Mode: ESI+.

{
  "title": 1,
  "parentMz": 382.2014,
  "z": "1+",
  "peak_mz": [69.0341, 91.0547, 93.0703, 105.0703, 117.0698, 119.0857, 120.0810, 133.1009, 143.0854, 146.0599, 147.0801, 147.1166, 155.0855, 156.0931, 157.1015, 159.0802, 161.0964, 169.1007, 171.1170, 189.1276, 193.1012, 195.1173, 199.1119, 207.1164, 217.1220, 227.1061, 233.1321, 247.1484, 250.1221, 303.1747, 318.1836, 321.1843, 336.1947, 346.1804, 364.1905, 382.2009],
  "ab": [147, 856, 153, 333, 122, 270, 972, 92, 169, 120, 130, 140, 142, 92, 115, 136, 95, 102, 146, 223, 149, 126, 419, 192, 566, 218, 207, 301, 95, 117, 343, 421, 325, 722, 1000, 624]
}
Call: The ion is C23H28NO4+. Estimated probability 0.99. Elutes at 2.7 min.

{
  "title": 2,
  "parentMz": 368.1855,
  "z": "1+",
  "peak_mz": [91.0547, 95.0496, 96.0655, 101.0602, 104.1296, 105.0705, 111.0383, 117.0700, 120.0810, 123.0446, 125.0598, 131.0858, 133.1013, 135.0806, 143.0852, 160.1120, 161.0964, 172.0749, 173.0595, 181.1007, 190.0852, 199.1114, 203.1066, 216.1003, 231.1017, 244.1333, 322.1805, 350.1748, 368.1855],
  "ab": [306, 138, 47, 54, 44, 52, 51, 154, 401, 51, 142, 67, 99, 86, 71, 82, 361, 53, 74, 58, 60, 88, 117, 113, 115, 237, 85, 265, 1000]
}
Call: Likely formula C22H25NO4 ([M+H]+, ion C22H26NO4+). Estimated probability 0.84. Elutes at 2.7 min.

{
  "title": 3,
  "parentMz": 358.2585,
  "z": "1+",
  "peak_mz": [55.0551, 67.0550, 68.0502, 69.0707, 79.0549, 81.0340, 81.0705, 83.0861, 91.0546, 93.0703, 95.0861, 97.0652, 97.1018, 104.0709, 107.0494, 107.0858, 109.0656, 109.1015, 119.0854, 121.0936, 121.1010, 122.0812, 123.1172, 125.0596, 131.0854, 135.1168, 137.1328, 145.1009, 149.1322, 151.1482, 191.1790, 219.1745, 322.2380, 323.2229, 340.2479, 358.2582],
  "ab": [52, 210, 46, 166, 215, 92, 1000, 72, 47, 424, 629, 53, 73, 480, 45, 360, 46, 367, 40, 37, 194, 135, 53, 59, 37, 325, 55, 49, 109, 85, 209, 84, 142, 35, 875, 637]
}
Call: The ion is C19H36NO5+. Estimated probability 0.98. Elutes at 2.8 min.

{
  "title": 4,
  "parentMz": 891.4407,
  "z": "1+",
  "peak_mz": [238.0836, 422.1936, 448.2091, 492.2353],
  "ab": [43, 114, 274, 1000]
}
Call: Unassigned. Elutes at 2.8 min.

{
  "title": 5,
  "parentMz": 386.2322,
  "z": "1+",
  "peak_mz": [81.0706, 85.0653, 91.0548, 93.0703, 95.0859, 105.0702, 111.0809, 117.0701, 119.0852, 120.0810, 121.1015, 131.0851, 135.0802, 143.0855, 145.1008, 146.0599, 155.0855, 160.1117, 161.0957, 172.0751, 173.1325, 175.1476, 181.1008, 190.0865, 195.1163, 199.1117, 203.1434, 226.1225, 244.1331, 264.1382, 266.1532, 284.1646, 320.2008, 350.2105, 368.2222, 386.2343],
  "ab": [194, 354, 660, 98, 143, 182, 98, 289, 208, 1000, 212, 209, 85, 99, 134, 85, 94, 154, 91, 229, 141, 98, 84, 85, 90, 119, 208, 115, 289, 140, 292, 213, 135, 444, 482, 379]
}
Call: The ion is C23H32NO4+. Estimated probability 1.00. Elutes at 2.8 min.

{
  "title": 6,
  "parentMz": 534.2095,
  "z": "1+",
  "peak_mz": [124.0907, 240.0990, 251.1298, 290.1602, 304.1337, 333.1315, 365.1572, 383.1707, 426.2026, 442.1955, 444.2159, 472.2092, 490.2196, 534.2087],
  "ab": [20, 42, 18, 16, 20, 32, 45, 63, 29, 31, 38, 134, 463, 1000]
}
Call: Likely formula C28H33NO8 ([M+Na]+, ion C28H33NNaO8+). Estimated probability 0.90. Elutes at 2.8 min.
Candidates for C28H33NO8 [M+Na]+, with the chance of each: Scoparasin C, CC1CC=CC2C3OC3(C)C(C)C3C(Cc4ccc(O)cc4)NC(=O)C23OC(=O)OC=CC(C)(O)C1=O (19%); other (81%)

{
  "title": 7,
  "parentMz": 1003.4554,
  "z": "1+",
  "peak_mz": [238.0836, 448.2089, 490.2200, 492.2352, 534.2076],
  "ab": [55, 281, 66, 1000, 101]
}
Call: No confident match or formula. Elutes at 2.8 min.

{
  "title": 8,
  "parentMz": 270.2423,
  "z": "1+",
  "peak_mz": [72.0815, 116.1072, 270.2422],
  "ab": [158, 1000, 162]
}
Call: Likely formula C16H31NO2 ([M+H]+, ion C16H32NO2+). Estimated probability 0.85. Elutes at 2.8 min.

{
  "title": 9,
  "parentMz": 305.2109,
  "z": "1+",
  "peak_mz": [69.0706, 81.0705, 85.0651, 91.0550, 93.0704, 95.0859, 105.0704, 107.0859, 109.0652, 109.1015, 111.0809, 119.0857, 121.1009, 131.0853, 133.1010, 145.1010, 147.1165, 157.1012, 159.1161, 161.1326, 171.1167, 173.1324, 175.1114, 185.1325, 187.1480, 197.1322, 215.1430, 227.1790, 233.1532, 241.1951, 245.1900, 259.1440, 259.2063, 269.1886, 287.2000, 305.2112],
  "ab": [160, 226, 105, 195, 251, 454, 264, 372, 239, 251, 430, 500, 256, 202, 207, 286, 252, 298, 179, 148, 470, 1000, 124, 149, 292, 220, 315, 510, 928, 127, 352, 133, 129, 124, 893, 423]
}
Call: The ion is C19H29O3+. Estimated probability 1.00. Elutes at 2.8 min.

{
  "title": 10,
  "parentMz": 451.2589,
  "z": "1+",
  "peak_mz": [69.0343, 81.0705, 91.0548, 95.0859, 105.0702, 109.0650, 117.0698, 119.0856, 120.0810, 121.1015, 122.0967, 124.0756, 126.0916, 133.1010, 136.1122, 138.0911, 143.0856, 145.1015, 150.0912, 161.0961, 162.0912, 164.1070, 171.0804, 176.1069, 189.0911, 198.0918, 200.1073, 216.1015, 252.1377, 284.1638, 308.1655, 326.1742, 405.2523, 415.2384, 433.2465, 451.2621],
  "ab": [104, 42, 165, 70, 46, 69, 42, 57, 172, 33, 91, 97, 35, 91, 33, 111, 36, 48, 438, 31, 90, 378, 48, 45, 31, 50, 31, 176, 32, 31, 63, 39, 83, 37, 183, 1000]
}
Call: The ion is C27H35N2O4+. Estimated probability 0.99. Elutes at 2.9 min.

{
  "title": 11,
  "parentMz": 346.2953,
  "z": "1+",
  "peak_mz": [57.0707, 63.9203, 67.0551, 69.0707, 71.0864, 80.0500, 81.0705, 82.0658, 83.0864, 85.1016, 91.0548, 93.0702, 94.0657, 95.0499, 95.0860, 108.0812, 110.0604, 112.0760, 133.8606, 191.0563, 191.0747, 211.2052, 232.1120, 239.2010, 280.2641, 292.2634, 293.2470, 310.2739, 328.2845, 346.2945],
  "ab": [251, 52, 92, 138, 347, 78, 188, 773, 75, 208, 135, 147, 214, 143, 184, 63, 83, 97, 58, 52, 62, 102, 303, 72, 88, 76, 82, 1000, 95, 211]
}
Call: The ion is C19H40NO4+. Estimated probability 0.99. Elutes at 2.9 min.

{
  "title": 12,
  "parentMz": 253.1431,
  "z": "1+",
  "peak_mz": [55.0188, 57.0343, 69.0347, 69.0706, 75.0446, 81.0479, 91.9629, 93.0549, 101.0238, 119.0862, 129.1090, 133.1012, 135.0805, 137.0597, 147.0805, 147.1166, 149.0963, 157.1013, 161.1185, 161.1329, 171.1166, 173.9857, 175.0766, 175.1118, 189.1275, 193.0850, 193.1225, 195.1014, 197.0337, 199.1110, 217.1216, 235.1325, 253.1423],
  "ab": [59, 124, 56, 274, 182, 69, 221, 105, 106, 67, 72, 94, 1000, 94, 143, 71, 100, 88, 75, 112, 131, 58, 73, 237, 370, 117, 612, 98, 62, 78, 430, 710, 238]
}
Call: Likely formula C14H20O4 ([M+H]+, ion C14H21O4+). Estimated probability 0.89. Elutes at 2.9 min.

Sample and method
Sample origin: Solanum tuberosum
Instrument: Orbitrap
Study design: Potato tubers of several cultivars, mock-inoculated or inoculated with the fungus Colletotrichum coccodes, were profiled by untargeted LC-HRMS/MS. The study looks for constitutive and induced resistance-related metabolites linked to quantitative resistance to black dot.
Extract: methanol with 1% acetic acid
Material: tuber skin (periderm)
